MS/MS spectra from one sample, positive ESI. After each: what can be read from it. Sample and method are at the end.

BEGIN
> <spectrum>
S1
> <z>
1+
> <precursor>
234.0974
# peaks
84.0447;6 [C4H6NO+] 96.0448;4 [C5H6NO+] 126.0548;7 [C6H8NO2+] 128.0705;3 [C6H10NO2+]
144.0652;14 [C6H10NO3+ (C3H6O3 lost)] 156.0655;4 [C7H10NO3+ (C2H6O3 lost)] 168.0656;13 [C8H10NO3+ (CH6O3 lost)] 186.0763;8 [C8H12NO4+ (CH4O2 lost)]
198.0759;16 [C9H12NO4+ (2 H2O lost)] 204.0872;6 [C8H14NO5+ (CH2O lost)] 206.0782;3 216.0884;4
234.0978;100 [C9H16NO6+ precursor]
END
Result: The ion is C9H16NO6+. tR 0.3 min.

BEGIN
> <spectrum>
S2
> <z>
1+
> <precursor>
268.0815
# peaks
113.1097;3 136.0623;6 136.9046;4 159.0499;3
216.8922;3 216.9170;4 222.0772;13 [C11H12NO4+ (CH2O2 lost)] 250.0711;100 [C12H12NO5+ (H2O lost)]
268.0813;43 [C12H14NO6+ precursor]
END
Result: The ion is C12H14NO6+. tR 0.3 min.
Candidates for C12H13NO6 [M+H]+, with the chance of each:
O=C(O)CCc1cc(O)c2n(c1=O)C(C(=O)O)CC2 0.42
not listed 0.58

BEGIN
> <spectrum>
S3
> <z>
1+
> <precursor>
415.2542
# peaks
76.0500;5 89.0598;100 [C4H9O2+] 125.0522;6 131.1404;6
133.0862;52 [C6H13O3+] 177.1123;10 [C8H17O4+] 298.1982;7
END
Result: Nonaethylene glycol, OCCOCCOCCOCCOCCOCCOCCOCCOCCO; C18H38O10, [M+H]+. No standard was run. Likely class: Organooxygen compounds. tR 2.6 min.
Candidates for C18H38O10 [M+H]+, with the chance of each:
Nonaethylene glycol, OCCOCCOCCOCCOCCOCCOCCOCCOCCO 0.91
not listed 0.09

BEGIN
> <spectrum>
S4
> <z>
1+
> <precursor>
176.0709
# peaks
68.0045;2 89.1224;3 97.0081;5 106.9922;11
125.0029;16 130.0653;100 [C9H8N+ (CH2O2 lost)] 131.0695;4 135.0444;15 [C8H7O2+ (C2H3N lost)]
158.0032;3 176.0703;18 [C10H10NO2+ precursor]
END
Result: C10H10NO2+; most likely C10H9NO2 as [M+H]+. No structure assigned. Likely class: Indoles and derivatives. tR 3.2 min.
Candidates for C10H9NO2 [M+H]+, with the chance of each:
Indole-3-acetic acid, O=C(O)Cc1c[nH]c2ccccc12 0.49
not listed 0.51

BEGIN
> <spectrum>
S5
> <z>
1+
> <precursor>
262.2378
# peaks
56.0501;5 [C3H6N+] 57.0704;1 58.0657;4 [C3H8N+] 63.0303;1
74.0602;11 [C3H8NO+] 85.1013;3 [C6H13+] 88.0757;9 [C4H10NO+] 118.0860;2
122.0810;9 [C4H12NO3+] 214.2167;50 [C13H28NO+ (CH4O2 lost)] 215.2203;2 262.2377;100 [C14H32NO3+ precursor]
END
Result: The ion is C14H32NO3+. tR 4.4 min.

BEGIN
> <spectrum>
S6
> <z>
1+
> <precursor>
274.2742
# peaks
57.0704;2 [C4H9+] 57.8898;2 70.0655;3 70.9608;2
84.9596;3 88.0758;5 106.0862;4 210.1708;2
210.9500;5 218.7761;2 256.2630;5 [C16H34NO+ (H2O lost)] 274.2741;100 [C16H36NO2+ precursor]
END
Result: The ion is C16H36NO2+. tR 6.2 min.

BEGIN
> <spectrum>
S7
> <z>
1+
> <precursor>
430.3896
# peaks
87.9805;6 134.8929;6 311.2941;100 [C20H39O2+] 312.2970;11
430.3887;10 [C25H52NO4+ precursor]
END
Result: The ion is C25H52NO4+. tR 7.3 min.

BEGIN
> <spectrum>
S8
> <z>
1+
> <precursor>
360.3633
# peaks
58.0655;12 [C3H8N+] 69.9240;5 88.8698;4 91.0545;41 [C7H7+]
217.0396;6 268.2993;22 [C18H38N+ (C7H8 lost)] 308.2974;6 360.3623;100 [C25H46N+ precursor]
END
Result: Cetalkonium, CCCCCCCCCCCCCCCC[N+](C)(C)Cc1ccccc1 or a close isomer (C25H46N, [M]+). tR 7.9 min.
Candidates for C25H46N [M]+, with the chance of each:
Cetalkonium, CCCCCCCCCCCCCCCC[N+](C)(C)Cc1ccccc1 0.95
not listed 0.05

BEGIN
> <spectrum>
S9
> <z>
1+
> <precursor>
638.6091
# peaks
56.0712;4 65.8826;4 90.0292;5 184.8090;5
235.0413;5 283.2628;100 [C18H35O2+] 290.7694;6 290.8011;5
311.2939;96 [C20H39O2+] 370.1212;6 431.9348;6 493.7045;6
638.6106;11 [C40H80NO4+ precursor]
END
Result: The ion is C40H80NO4+. tR 9.0 min.

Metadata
Instrument: Q Exactive
Preparation in this study: Sigma standard mixtures with sulfadimethoxine as internal standard; C18 reversed-phase UHPLC on Thermo Q Exactive, LC-MS/MS, 5 µL injection.
Sample metadata: run type: standard; method: C18 reversed-phase UHPLC, Q Exactive, LC-MS/MS; material: Sigma chemical standard mixture
Project: ONR - Primary - Standards
Repository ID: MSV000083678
